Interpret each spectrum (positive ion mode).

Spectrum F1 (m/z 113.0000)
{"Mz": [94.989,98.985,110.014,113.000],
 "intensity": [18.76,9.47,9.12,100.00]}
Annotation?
Likely formula CH5O4P ([M+H]+, ion CH6O4P+). Likely class: Organic phosphoric acids and derivatives. Observed at 1.2 min.
Ranked candidates for CH5O4P [M+H]+: Methyl dihydrogen phosphate, COP(=O)(O)O, p=0.47; (Hydroxymethyl)phosphonic acid, O=P(O)(O)CO, p=0.16; something else, p=0.37

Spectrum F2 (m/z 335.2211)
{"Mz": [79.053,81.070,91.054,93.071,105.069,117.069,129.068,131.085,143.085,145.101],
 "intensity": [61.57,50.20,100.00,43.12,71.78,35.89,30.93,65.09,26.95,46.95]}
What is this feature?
The ion is C20H31O4+. Observed at 2.9 min.

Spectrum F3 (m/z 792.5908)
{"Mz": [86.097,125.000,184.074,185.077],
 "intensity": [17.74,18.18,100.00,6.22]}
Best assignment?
[M+H]+ of PC O-38:6, C46H82NO7P (rule-based lipid annotation). Observed at 5.3 min.

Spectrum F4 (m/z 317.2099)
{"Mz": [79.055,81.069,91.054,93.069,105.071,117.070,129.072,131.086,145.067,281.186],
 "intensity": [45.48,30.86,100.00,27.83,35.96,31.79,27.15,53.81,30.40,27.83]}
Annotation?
The ion is C20H29O3+. Observed at 2.9 min.

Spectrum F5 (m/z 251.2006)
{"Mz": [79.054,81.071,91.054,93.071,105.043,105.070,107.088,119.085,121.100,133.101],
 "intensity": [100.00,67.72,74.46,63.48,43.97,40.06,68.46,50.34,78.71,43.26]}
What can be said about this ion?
The ion is C16H27O2+. Observed at 3.3 min.

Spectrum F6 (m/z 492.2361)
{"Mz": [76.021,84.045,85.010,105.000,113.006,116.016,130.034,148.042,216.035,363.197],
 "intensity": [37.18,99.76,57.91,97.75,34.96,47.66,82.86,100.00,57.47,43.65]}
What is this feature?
Likely formula C21H37N3O8S ([M+H]+, ion C21H38N3O8S+). Likely class: Carboxylic acids and derivatives. Observed at 2.8 min.
Ranked candidates for C21H37N3O8S [M+H]+: CCCCCCCCOC(=O)CCSCC(NC(=O)CCC(N)C(=O)O)C(=O)NCC(=O)O (in silico), p=0.14; CCCCC(CC)COC(=O)CCSCC(NC(=O)CCC(N)C(=O)O)C(=O)NCC(=O)O (in silico), p=0.03; something else, p=0.83

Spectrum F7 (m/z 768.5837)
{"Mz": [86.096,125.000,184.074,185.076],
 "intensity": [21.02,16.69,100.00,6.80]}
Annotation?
The ion is C44H83NO7P+. Likely class: Glycerophospholipids. Observed at 5.3 min.

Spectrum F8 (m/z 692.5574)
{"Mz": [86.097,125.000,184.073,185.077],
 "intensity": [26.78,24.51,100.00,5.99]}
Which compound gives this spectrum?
Level 3: PC O-30:0 | C38H78NO7P | [M+H]+. Only the total of carbons and double bonds is known. Observed at 5.3 min.

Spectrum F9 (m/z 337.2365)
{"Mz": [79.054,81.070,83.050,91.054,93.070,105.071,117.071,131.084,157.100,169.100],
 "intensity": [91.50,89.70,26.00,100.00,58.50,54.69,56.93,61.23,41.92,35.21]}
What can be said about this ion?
The ion is C20H33O4+. Observed at 3.0 min.

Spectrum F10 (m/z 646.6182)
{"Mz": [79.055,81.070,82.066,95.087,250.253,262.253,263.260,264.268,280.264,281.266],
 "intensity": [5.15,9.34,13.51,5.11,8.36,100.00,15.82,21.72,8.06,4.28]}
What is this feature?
Likely formula C42H79NO3 ([M+H]+, ion C42H80NO3+). Likely class: Sphingolipids. Observed at 5.8 min.

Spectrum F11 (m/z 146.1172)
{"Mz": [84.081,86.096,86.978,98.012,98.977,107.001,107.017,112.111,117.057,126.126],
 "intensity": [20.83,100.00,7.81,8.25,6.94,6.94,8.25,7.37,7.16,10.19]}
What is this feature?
The ion is C7H16NO2+. Likely class: Carboxylic acids and derivatives. Observed at 2.3 min.

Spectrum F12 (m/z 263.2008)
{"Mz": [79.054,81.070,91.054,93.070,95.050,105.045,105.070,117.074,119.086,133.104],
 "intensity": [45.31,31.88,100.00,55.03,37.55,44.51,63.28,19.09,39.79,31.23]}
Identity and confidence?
The ion is C17H27O2+. Observed at 3.4 min.

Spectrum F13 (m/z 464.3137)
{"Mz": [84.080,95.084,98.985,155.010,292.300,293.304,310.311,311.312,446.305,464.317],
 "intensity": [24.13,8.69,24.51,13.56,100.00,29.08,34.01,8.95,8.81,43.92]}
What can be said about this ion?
Likely formula C23H46NO6P ([M+H]+, ion C23H47NO6P+). Likely class: Glycerophospholipids. Observed at 3.6 min.
Ranked candidates for C23H46NO6P [M+H]+: CCCCCC=CCC=CCCCCCCCCNCCOP(=O)(O)OCC(O)CO (in silico), p=0.14; something else, p=0.86

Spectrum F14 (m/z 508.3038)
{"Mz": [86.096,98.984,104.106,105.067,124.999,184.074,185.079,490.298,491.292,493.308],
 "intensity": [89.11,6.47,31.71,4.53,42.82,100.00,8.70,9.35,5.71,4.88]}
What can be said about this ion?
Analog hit: PC 16:0 | [M+H]+ | delta -2.0157 | -H2. That gives C24H46NO8P ([M+H]+). Probably two fewer hydrogens (one more ring or double bond); the site is not known. The scaffold is a hypothesis. Observed at 2.9 min.

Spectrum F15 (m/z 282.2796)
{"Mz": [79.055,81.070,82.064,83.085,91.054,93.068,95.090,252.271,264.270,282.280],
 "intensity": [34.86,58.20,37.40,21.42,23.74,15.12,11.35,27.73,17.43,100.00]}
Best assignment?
The ion is C18H36NO+. Observed at 3.2 min.

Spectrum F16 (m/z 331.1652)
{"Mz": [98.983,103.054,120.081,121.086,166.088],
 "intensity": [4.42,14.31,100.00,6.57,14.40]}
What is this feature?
The ion is C18H23N2O4+. Observed at 0.9 min.
Ranked candidates for C9H11NO2 [2M+H]+: Phenylalanine, NC(Cc1ccccc1)C(=O)O, p=0.30; something else, p=0.70

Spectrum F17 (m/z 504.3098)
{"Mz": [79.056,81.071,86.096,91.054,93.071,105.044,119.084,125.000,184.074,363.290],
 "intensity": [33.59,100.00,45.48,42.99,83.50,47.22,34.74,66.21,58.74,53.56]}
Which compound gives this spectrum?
Precursor ion composition C25H47NO7P+; no structure assigned. Observed at 3.5 min.

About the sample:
Organism: Mus musculus
Acquired on: maXis
Data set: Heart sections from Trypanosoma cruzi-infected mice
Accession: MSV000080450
